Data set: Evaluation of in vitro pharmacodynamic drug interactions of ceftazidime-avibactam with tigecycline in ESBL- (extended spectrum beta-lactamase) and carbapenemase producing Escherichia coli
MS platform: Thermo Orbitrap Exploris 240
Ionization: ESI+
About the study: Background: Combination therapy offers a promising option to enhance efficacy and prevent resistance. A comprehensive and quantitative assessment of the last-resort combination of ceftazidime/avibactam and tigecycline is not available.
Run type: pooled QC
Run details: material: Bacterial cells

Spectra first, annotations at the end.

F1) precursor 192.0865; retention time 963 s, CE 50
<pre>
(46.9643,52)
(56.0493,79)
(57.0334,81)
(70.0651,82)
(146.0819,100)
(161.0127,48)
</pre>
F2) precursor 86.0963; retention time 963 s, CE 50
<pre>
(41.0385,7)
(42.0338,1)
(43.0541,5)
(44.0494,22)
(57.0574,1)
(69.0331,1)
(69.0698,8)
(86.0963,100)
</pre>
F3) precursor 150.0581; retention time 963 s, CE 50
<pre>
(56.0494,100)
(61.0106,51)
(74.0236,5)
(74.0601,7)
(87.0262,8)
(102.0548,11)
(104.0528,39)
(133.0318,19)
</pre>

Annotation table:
F1 (192.0865): Ion C7H14NO5+, likely [M+H]+ of C7H13NO5; structure open. Class: Carboxylic acids and derivatives.
Peaks:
146.0819: C6H12NO3+
70.0651: C4H8N+
57.0334: C3H5O+
56.0493: C3H6N+
F2 (86.0963): Ion formula C5H12N+; adduct and structure open. Possibly formed in the source.
Peaks:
86.0963: C5H12N+ (precursor)
69.0698: C5H9+
44.0494: C2H6N+
43.0541: C3H7+
42.0338: C2H4N+
41.0385: C3H5+
F3 (150.0581): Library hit: Methionine; C5H11NO2S; [M+H]+; CSCCC(N)C(=O)O. Compound class: Organic acids and derivatives / Carboxylic acids and derivatives.
Peaks:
133.0318: C5H9O2S+
104.0528: C4H10NS+
102.0548: C4H8NO2+
87.0262: C4H7S+
74.0601: C3H8NO+
74.0236: C2H4NO2+
61.0106: C2H5S+
56.0494: C3H6N+
